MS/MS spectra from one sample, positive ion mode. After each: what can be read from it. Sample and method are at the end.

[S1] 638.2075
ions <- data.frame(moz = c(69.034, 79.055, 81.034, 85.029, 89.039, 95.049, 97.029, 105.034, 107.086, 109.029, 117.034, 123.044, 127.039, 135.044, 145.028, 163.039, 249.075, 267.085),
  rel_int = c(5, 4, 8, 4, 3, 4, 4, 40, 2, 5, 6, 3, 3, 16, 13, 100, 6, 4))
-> Ion C29H36NO15+, likely [M+NH4]+ of C29H32O15; structure open. Collision energy 27.5.
Peaks:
249.075 C13H13O5+
163.039 C9H7O3+
145.028 C9H5O2+
135.044 C8H7O2+
117.034 C8H5O+
109.029 C6H5O2+
105.034 C7H5O+
97.029 C5H5O2+
85.029 C4H5O2+
81.034 C5H5O+
69.034 C4H5O+

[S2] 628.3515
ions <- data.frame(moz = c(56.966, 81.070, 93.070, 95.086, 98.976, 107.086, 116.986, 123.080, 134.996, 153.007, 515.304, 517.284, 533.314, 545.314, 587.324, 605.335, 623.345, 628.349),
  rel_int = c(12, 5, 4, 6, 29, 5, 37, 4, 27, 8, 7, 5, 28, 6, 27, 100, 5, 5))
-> Unknown. Collision energy 27.5.

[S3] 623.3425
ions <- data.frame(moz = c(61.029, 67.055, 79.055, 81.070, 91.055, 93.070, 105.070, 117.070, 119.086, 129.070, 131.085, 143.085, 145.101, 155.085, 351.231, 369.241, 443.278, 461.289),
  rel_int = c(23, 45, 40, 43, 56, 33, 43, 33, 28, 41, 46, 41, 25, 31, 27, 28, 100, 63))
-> The ion is C33H51O11+. Collision energy 27.5.
Peaks:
461.289 C27H41O6+ (C6H10O5 lost)
443.278 C27H39O5+ (C6H12O6 lost)
369.241 C24H33O3+
351.231 C24H31O2+
155.085 C12H11+
145.101 C11H13+
143.085 C11H11+
131.085 C10H11+
129.070 C10H9+
119.086 C9H11+
117.070 C9H9+
105.070 C8H9+
93.070 C7H9+
91.055 C7H7+
81.070 C6H9+
79.055 C6H7+
67.055 C5H7+
61.029 C2H5O2+

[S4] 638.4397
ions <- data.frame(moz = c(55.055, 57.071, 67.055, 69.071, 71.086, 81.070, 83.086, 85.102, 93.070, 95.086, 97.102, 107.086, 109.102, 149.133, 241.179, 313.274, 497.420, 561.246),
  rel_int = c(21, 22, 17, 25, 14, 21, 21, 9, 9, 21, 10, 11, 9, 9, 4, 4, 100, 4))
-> The ion is C32H65NO9P+. Collision energy 27.5.
Peaks:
497.420 C30H57O5+ (C2H8NO4P lost)
241.179 C14H25O3+
149.133 C11H17+
109.102 C8H13+
107.086 C8H11+
97.102 C7H13+
95.086 C7H11+
93.070 C7H9+
85.102 C6H13+
83.086 C6H11+
81.070 C6H9+
71.086 C5H11+
69.071 C5H9+
67.055 C5H7+
57.071 C4H9+
55.055 C4H7+

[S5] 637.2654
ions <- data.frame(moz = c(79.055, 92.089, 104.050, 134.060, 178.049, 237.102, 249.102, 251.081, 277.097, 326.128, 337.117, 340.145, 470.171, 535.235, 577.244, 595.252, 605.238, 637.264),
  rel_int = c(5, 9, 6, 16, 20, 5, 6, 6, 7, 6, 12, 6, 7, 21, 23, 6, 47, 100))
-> Ion C36H37N4O7+, likely [M+H]+ of C36H36N4O7; structure open. Collision energy 27.5.
Peaks:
637.264 C36H37N4O7+ precursor
605.238 C35H33N4O6+ (CH4O lost)
577.244 C34H33N4O5+ (C2H4O2 lost)
535.235 C32H31N4O4+ (C4H6O3 lost)
470.171 C27H24N3O5+ (C9H13NO2 lost)
340.145 C22H18N3O+
337.117 C16H19NO7+•
326.128 C21H16N3O+
277.097 C17H13N2O2+
251.081 C15H11N2O2+
249.102 C16H13N2O+
237.102 C15H13N2O+
178.049 C9H8NO3+
134.060 C8H8NO+
104.050 C7H6N+
79.055 C6H7+

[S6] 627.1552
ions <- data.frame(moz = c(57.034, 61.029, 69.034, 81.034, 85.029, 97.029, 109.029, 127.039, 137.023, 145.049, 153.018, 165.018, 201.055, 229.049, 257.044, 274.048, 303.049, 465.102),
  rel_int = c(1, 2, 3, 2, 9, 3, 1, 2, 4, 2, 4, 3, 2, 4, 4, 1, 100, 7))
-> Quercetin 3-O-sophoroside, O=c1c(OC2OC(CO)C(O)C(O)C2OC2OC(CO)C(O)C(O)C2O)c(-c2ccc(O)c(O)c2)oc2cc(O)cc(O)c12 or a close isomer (C27H30O17, [M+H]+). Collision energy 27.5.
Chance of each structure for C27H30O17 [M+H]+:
q-Gal-glu, O=c1c(OC2OC(CO)C(O)C(O)C2O)c(-c2ccc(O)c(O)c2)oc2cc(OC3OC(CO)C(O)C(O)C3O)cc(O)c12, p=24%
Quercetin 3-gentiobioside, O=c1c(OC2OC(COC3OC(CO)C(O)C(O)C3O)C(O)C(O)C2O)c(-c2ccc(O)c(O)c2)oc2cc(O)cc(O)c12, p=7%
Quercetin 3-O-sophoroside, O=c1c(OC2OC(CO)C(O)C(O)C2OC2OC(CO)C(O)C(O)C2O)c(-c2ccc(O)c(O)c2)oc2cc(O)cc(O)c12, p=7%
Quercetin-3,4'-O-di-beta-glucoside, O=c1c(OC2OC(CO)C(O)C(O)C2O)c(-c2ccc(OC3OC(CO)C(O)C(O)C3O)c(O)c2)oc2cc(O)cc(O)c12, p=4%
Quercetin 3-beta-laminaribioside, O=c1c(OC2OC(CO)C(O)C(OC3OC(CO)C(O)C(O)C3O)C2O)c(-c2ccc(O)c(O)c2)oc2cc(O)cc(O)c12, p=4%
not listed, p=54%
Peaks:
465.102 C21H21O12+ (C6H10O5 lost)
303.049 C15H11O7+
229.049 C13H9O4+
153.018 C7H5O4+
85.029 C4H5O2+

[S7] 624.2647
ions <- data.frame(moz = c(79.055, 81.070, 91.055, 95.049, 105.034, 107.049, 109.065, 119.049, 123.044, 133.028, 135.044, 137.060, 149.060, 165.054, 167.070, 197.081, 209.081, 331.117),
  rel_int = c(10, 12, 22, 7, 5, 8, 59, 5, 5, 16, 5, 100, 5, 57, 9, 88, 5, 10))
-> Ion C30H42NO13+, likely [M+NH4]+ of C30H38O13; structure open. Likely class: Dibenzylbutane lignans. Collision energy 27.5.
Peaks:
331.117 C18H19O6+
209.081 C11H13O4+
197.081 C10H13O4+
167.070 C9H11O3+
165.054 C9H9O3+
149.060 C9H9O2+
137.060 C8H9O2+
135.044 C8H7O2+
133.028 C8H5O2+
123.044 C7H7O2+
119.049 C8H7O+
109.065 C7H9O+
107.049 C7H7O+
105.034 C7H5O+
95.049 C6H7O+
91.055 C7H7+
81.070 C6H9+
79.055 C6H7+

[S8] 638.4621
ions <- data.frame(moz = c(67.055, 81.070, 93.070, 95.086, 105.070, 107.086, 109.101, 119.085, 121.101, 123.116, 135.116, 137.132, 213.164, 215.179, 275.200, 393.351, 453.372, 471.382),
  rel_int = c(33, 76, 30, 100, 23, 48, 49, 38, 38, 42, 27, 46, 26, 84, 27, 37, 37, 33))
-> Ion C36H64NO8+, likely [M+NH4]+ of C36H60O8; structure open. Collision energy 27.5.
Peaks:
471.382 C31H51O3+ (C5H13NO5 lost)
275.200 C18H27O2+
213.164 C16H21+
137.132 C10H17+
135.116 C10H15+
123.116 C9H15+
121.101 C9H13+
119.085 C9H11+
109.101 C8H13+
107.086 C8H11+
105.070 C8H9+
95.086 C7H11+
93.070 C7H9+
81.070 C6H9+
67.055 C5H7+

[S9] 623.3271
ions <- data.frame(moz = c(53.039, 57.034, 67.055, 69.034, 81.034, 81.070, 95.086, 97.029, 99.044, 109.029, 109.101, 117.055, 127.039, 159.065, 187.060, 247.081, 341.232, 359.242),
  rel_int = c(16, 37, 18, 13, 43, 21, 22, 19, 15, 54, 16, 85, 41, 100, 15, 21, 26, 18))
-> Ion C29H51O14+, likely [M+H]+ of C29H50O14; structure open. Collision energy 27.5.
Peaks:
359.242 C19H35O6+
341.232 C19H33O5+
247.081 C10H15O7+
187.060 C8H11O5+
159.065 C7H11O4+
127.039 C6H7O3+
117.055 C5H9O3+
109.101 C8H13+
109.029 C6H5O2+
99.044 C5H7O2+
97.029 C5H5O2+
95.086 C7H11+
81.070 C6H9+
81.034 C5H5O+
69.034 C4H5O+
67.055 C5H7+
57.034 C3H5O+
53.039 C4H5+

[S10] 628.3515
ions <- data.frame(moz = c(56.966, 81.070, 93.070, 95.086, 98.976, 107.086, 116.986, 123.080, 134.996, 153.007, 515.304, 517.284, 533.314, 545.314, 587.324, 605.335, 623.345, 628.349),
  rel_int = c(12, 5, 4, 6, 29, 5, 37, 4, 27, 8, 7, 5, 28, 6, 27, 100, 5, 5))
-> Not annotated. Collision energy 27.5.

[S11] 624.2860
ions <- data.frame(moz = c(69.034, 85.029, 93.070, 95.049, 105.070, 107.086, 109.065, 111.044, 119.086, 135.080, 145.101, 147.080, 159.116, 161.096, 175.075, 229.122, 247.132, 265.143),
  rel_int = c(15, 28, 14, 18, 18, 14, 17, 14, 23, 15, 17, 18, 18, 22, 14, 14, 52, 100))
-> Ion C27H46NO15+, likely [M+NH4]+ of C27H42O15; structure open. Collision energy 27.5.
Peaks:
265.143 C15H21O4+
247.132 C15H19O3+
229.122 C15H17O2+
175.075 C11H11O2+
161.096 C11H13O+
159.116 C12H15+
147.080 C10H11O+
145.101 C11H13+
135.080 C9H11O+
119.086 C9H11+
111.044 C6H7O2+
109.065 C7H9O+
107.086 C8H11+
105.070 C8H9+
95.049 C6H7O+
93.070 C7H9+
85.029 C4H5O2+
69.034 C4H5O+

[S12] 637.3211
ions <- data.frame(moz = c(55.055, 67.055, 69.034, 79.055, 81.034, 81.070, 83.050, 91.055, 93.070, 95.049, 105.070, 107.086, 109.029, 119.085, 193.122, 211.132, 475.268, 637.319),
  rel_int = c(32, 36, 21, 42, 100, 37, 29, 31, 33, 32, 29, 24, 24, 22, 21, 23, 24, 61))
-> Tentative composition C33H49O12+. Collision energy 27.5.
Peaks:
637.319 C33H49O12+ precursor
211.132 C12H19O3+
193.122 C12H17O2+
119.085 C9H11+
109.029 C6H5O2+
107.086 C8H11+
105.070 C8H9+
95.049 C6H7O+
93.070 C7H9+
91.055 C7H7+
83.050 C5H7O+
81.070 C6H9+
81.034 C5H5O+
79.055 C6H7+
69.034 C4H5O+
67.055 C5H7+
55.055 C4H7+

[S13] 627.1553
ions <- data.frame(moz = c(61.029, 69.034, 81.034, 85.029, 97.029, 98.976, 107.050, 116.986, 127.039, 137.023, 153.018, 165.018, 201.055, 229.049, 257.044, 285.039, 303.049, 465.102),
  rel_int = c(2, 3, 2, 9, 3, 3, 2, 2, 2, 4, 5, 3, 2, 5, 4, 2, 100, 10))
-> Quercetin 3-O-sophoroside, O=c1c(OC2OC(CO)C(O)C(O)C2OC2OC(CO)C(O)C(O)C2O)c(-c2ccc(O)c(O)c2)oc2cc(O)cc(O)c12 or a close isomer (C27H30O17, [M+H]+). Collision energy 27.5.
Chance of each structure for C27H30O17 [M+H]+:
q-Gal-glu, O=c1c(OC2OC(CO)C(O)C(O)C2O)c(-c2ccc(O)c(O)c2)oc2cc(OC3OC(CO)C(O)C(O)C3O)cc(O)c12, p=24%
Quercetin 3-gentiobioside, O=c1c(OC2OC(COC3OC(CO)C(O)C(O)C3O)C(O)C(O)C2O)c(-c2ccc(O)c(O)c2)oc2cc(O)cc(O)c12, p=7%
Quercetin 3-O-sophoroside, O=c1c(OC2OC(CO)C(O)C(O)C2OC2OC(CO)C(O)C(O)C2O)c(-c2ccc(O)c(O)c2)oc2cc(O)cc(O)c12, p=7%
Quercetin-3,4'-O-di-beta-glucoside, O=c1c(OC2OC(CO)C(O)C(O)C2O)c(-c2ccc(OC3OC(CO)C(O)C(O)C3O)c(O)c2)oc2cc(O)cc(O)c12, p=4%
Quercetin 3-beta-laminaribioside, O=c1c(OC2OC(CO)C(O)C(OC3OC(CO)C(O)C(O)C3O)C2O)c(-c2ccc(O)c(O)c2)oc2cc(O)cc(O)c12, p=4%
not listed, p=54%
Peaks:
465.102 C21H21O12+ (C6H10O5 lost)
303.049 C15H11O7+
257.044 C14H9O5+
229.049 C13H9O4+
153.018 C7H5O4+
85.029 C4H5O2+

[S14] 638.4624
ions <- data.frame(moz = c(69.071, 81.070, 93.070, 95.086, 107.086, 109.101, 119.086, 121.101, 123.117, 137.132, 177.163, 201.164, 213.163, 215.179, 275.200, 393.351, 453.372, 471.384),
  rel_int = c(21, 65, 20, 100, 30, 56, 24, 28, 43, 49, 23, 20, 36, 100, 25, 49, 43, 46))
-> Ion C36H64NO8+, likely [M+NH4]+ of C36H60O8; structure open. Collision energy 27.5.
Peaks:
471.384 C31H51O3+ (C5H13NO5 lost)
275.200 C18H27O2+
215.179 C16H23+
213.163 C16H21+
201.164 C15H21+
177.163 C13H21+
137.132 C10H17+
123.117 C9H15+
121.101 C9H13+
119.086 C9H11+
109.101 C8H13+
107.086 C8H11+
95.086 C7H11+
93.070 C7H9+
81.070 C6H9+
69.071 C5H9+

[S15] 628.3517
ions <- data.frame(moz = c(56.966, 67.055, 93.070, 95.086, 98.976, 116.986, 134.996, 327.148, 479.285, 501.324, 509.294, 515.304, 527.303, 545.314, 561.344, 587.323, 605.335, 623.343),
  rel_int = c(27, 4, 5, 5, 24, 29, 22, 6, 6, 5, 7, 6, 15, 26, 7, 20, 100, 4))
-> No confident match or formula. Collision energy 27.5.

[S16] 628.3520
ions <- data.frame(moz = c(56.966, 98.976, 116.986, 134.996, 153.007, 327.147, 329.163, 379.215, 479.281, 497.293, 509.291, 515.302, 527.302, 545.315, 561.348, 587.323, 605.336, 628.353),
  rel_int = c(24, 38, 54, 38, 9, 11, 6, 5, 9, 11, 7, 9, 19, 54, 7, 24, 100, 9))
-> No annotation. Collision energy 27.5.

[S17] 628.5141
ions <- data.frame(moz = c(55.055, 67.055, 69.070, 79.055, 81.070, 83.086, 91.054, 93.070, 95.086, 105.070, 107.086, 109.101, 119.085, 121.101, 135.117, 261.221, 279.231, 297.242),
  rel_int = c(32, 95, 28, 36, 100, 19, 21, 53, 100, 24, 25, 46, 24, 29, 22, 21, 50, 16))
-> Ion C36H70NO7+, likely [M+NH4]+ of C36H66O7; structure open. Collision energy 27.5.
Peaks:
297.242 C18H33O3+
279.231 C18H31O2+
261.221 C18H29O+
135.117 C10H15+
121.101 C9H13+
119.085 C9H11+
109.101 C8H13+
107.086 C8H11+
105.070 C8H9+
95.086 C7H11+
93.070 C7H9+
91.054 C7H7+
83.086 C6H11+
81.070 C6H9+
79.055 C6H7+
69.070 C5H9+
67.055 C5H7+
55.055 C4H7+

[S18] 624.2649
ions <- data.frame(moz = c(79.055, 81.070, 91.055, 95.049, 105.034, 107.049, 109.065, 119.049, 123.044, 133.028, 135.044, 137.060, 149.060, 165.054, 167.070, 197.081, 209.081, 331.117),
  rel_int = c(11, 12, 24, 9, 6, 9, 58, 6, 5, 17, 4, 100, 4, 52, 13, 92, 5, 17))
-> Ion C30H42NO13+, likely [M+NH4]+ of C30H38O13; structure open. Likely class: Dibenzylbutane lignans. Collision energy 27.5.
Peaks:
331.117 C18H19O6+
209.081 C11H13O4+
197.081 C10H13O4+
167.070 C9H11O3+
165.054 C9H9O3+
149.060 C9H9O2+
137.060 C8H9O2+
133.028 C8H5O2+
123.044 C7H7O2+
119.049 C8H7O+
109.065 C7H9O+
107.049 C7H7O+
105.034 C7H5O+
95.049 C6H7O+
91.055 C7H7+
81.070 C6H9+
79.055 C6H7+

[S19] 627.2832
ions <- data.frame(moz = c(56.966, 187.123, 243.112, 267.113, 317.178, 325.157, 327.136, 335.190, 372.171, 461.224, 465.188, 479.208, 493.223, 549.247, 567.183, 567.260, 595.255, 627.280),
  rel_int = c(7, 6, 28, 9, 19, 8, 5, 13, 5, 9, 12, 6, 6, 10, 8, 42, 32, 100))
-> Ion C35H39N4O7+, likely [M+H]+ of C35H38N4O7; structure open. Collision energy 27.5.
Chance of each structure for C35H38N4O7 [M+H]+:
C=CC1=C(C)C(=CC2=NC(=C3c4[nH]c(Cc5[nH]c(C=O)c(C)c5CC)c(C)c4C(=O)C3C(=O)OC)C(CCC(=O)O)C2C)NC1=O, p=11%
not listed, p=89%
Peaks:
627.280 C35H39N4O7+ precursor
595.255 C34H35N4O6+ (CH4O lost)
567.260 C33H35N4O5+ (C2H4O2 lost)
549.247 C30H35N3O7+•
461.224 C31H29N2O2+ (C4H10N2O5 lost)
372.171 C23H22N3O2+
327.136 C21H17N3O+•
325.157 C22H19N3+•
317.178 C22H23NO+•
267.113 C16H15N2O2+
243.112 C14H15N2O2+
187.123 C12H15N2+

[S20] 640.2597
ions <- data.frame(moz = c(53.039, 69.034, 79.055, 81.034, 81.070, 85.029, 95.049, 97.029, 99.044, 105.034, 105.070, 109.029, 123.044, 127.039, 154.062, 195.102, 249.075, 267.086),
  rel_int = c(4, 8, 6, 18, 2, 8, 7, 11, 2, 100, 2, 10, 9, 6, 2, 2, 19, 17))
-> Ion C30H42NO14+, likely [M+NH4]+ of C30H38O14; structure open. Collision energy 27.5.
Peaks:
267.086 C13H15O6+
249.075 C13H13O5+
127.039 C6H7O3+
123.044 C7H7O2+
109.029 C6H5O2+
105.034 C7H5O+
97.029 C5H5O2+
95.049 C6H7O+
85.029 C4H5O2+
81.034 C5H5O+
79.055 C6H7+
69.034 C4H5O+
53.039 C4H5+

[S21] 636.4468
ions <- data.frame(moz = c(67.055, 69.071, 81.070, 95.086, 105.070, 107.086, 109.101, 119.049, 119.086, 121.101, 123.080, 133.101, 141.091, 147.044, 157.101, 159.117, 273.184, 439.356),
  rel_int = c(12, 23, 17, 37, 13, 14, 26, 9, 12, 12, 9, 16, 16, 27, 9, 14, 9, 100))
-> Ion C36H62NO8+, likely [M+NH4]+ of C36H58O8; structure open. Collision energy 27.5.
Peaks:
439.356 C30H47O2+ (C6H15NO6 lost)
159.117 C12H15+
157.101 C12H13+
147.044 C9H7O2+
141.091 C8H13O2+
133.101 C10H13+
123.080 C8H11O+
121.101 C9H13+
119.086 C9H11+
119.049 C8H7O+
109.101 C8H13+
107.086 C8H11+
105.070 C8H9+
95.086 C7H11+
81.070 C6H9+
69.071 C5H9+
67.055 C5H7+

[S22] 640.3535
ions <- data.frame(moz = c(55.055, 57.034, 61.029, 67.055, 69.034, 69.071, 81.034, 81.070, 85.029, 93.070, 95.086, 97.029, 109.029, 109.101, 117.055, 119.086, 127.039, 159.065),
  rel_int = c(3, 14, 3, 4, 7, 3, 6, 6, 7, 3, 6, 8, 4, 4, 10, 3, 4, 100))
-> Ion C29H54NO14+, likely [M+NH4]+ of C29H50O14; structure open. Collision energy 27.5.
Peaks:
159.065 C7H11O4+
127.039 C6H7O3+
117.055 C5H9O3+
109.101 C8H13+
97.029 C5H5O2+
95.086 C7H11+
85.029 C4H5O2+
81.070 C6H9+
81.034 C5H5O+
69.034 C4H5O+
57.034 C3H5O+

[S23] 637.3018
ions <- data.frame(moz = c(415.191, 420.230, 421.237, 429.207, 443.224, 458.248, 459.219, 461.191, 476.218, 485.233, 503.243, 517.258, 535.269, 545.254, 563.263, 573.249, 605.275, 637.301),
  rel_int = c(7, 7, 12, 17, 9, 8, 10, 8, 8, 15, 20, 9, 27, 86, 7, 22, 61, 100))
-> Ion C37H41N4O6+, likely [M+H]+ of C37H40N4O6; structure open. Collision energy 27.5.
Chance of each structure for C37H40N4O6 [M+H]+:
C=Cc1c(C)c2cc3[nH]c(cc4nc(c(CC(=O)OC)c5nc(cc1[nH]2)C(C)=C5C(=O)OC)C(CCC(=O)OC)C4C)c(C)c3C=C, p=23%
not listed, p=77%
Peaks:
637.301 C37H41N4O6+ precursor
605.275 C36H37N4O5+ (CH4O lost)
573.249 C35H33N4O4+ (C2H8O2 lost)
545.254 C34H33N4O3+ (C3H8O3 lost)
535.269 C33H35N4O3+ (C4H6O3 lost)
517.258 C32H37O6+ (C5H4N4 lost)
476.218 C27H30N3O5+ (C10H11NO lost)
461.191 C35H25O+ (C2H16N4O5 lost)
458.248 C33H32NO+ (C4H9N3O5 lost)
421.237 C27H33O4+

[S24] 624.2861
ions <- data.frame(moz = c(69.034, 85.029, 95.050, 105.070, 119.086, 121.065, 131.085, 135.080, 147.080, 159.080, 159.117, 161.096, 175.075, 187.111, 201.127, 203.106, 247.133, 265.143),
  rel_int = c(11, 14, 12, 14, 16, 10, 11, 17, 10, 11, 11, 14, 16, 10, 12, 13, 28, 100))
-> Ion C27H46NO15+, likely [M+NH4]+ of C27H42O15; structure open. Collision energy 27.5.
Peaks:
265.143 C15H21O4+
247.133 C15H19O3+
203.106 C13H15O2+
201.127 C14H17O+
187.111 C13H15O+
175.075 C11H11O2+
161.096 C11H13O+
159.117 C12H15+
159.080 C11H11O+
147.080 C10H11O+
135.080 C9H11O+
131.085 C10H11+
121.065 C8H9O+
119.086 C9H11+
105.070 C8H9+
95.050 C6H7O+
85.029 C4H5O2+
69.034 C4H5O+

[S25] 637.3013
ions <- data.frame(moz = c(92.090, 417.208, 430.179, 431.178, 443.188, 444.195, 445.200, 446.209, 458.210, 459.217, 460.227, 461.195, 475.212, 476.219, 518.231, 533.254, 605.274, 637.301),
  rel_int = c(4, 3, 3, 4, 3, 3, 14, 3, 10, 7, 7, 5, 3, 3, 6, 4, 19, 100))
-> Ion C37H41N4O6+, likely [M+H]+ of C37H40N4O6; structure open. Likely class: Tetrapyrroles and derivatives. Collision energy 27.5.
Chance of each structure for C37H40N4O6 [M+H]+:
C=CC1=C(C)C2=CC3=NC(=C(CC(=O)OC)C4=NC(=CC5=NC(=CC1=N2)C(C)=C5CC)C(C)=C4C(=O)OC)C(CCC(=O)OC)C3C, p=17%
C=Cc1c2[nH]c(c1C)C=C1NC(=C3c4[nH]c(c(C)c4C(=O)C3C(=O)OC)C=c3[nH]c(c(C=O)c3CC)=C2)C(CCC(=O)OCC)C1C, p=9%
not listed, p=74%
Peaks:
637.301 C37H41N4O6+ precursor
605.274 C36H37N4O5+ (CH4O lost)
533.254 C33H33N4O3+ (C4H8O3 lost)
476.219 C27H30N3O5+ (C10H11NO lost)
460.227 C32H30NO2+ (C5H11N3O4 lost)
443.188 C29H23N4O+ (C8H18O5 lost)
431.178 C34H23+
417.208 C28H25N4+

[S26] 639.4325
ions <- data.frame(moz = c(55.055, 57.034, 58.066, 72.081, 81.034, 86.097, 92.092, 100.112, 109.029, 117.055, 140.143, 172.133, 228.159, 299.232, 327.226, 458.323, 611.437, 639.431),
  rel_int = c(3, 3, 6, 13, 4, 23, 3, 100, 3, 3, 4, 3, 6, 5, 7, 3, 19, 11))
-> Ion C33H59N4O8+, likely [M+H]+ of C33H58N4O8; structure open. Collision energy 27.5.
Chance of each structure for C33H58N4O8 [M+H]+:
Sporidesmolide-I, CC(C)CC1N=C(O)C(C(C)C)N=C(O)C(C(C)C)OC(=O)C(CC(C)C)N(C)C(=O)C(C(C)C)N=C(O)C(C(C)C)OC1=O, p=30%
CC(C)CC1NC(=O)C(C(C)C)NC(=O)CC(C)COC(=O)C(CC(C)C)N(C)C(=O)C(C(C)C)NC(=O)C(C(C)C)OC1=O, p=15%
not listed, p=55%
Peaks:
639.431 C33H59N4O8+ precursor
611.437 C32H59N4O7+ (CO lost)
228.159 C12H22NO3+
140.143 C9H18N+
100.112 C6H14N+
86.097 C5H12N+
72.081 C4H10N+
58.066 C3H8N+

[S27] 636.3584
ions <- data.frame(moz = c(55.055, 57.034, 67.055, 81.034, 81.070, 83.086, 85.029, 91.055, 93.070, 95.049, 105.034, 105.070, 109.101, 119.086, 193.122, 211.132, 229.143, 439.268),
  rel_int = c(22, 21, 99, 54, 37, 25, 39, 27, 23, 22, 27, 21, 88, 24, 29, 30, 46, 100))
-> Ion C30H54NO13+, likely [M+NH4]+ of C30H50O13; structure open. Collision energy 27.5.
Peaks:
439.268 C24H39O7+ (C6H15NO6 lost)
229.143 C12H21O4+
211.132 C12H19O3+
193.122 C12H17O2+
119.086 C9H11+
109.101 C8H13+
105.070 C8H9+
105.034 C7H5O+
95.049 C6H7O+
93.070 C7H9+
91.055 C7H7+
85.029 C4H5O2+
83.086 C6H11+
81.070 C6H9+
81.034 C5H5O+
67.055 C5H7+
57.034 C3H5O+
55.055 C4H7+

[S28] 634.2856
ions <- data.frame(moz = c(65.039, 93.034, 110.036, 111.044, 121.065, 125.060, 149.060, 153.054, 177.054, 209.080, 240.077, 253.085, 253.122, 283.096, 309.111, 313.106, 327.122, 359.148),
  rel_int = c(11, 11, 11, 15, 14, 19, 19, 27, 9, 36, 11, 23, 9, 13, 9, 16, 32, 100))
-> Ion C32H44NO12+, likely [M+NH4]+ of C32H40O12; structure open. Collision energy 27.5.
Chance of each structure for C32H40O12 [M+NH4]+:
COc1cc(C(O)C(CO)Oc2c(OC)cc(C3Oc4c(OC)cc(CCCO)cc4C3CO)cc2OC)cc(OC)c1O (in silico), p=15%
not listed, p=85%
Peaks:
359.148 C20H23O6+
327.122 C19H19O5+
313.106 C18H17O5+
309.111 C19H17O4+
283.096 C17H15O4+
253.085 C16H13O3+
209.080 C11H13O4+
177.054 C10H9O3+
153.054 C8H9O3+
149.060 C9H9O2+
125.060 C7H9O2+
121.065 C8H9O+
111.044 C6H7O2+
110.036 C6H6O2+•
93.034 C6H5O+
65.039 C5H5+

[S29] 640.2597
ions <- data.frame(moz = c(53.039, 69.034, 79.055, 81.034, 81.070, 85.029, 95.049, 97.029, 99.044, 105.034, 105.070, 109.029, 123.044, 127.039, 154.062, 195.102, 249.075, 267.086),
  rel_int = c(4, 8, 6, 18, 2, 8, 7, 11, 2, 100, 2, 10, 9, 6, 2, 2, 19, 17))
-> Ion C30H42NO14+, likely [M+NH4]+ of C30H38O14; structure open. Collision energy 27.5.
Peaks:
267.086 C13H15O6+
249.075 C13H13O5+
127.039 C6H7O3+
123.044 C7H7O2+
109.029 C6H5O2+
105.034 C7H5O+
97.029 C5H5O2+
95.049 C6H7O+
85.029 C4H5O2+
81.034 C5H5O+
79.055 C6H7+
69.034 C4H5O+
53.039 C4H5+

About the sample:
Organism listed for the study: Prunus persica
Mass spectrometer: Q Exactive
Title: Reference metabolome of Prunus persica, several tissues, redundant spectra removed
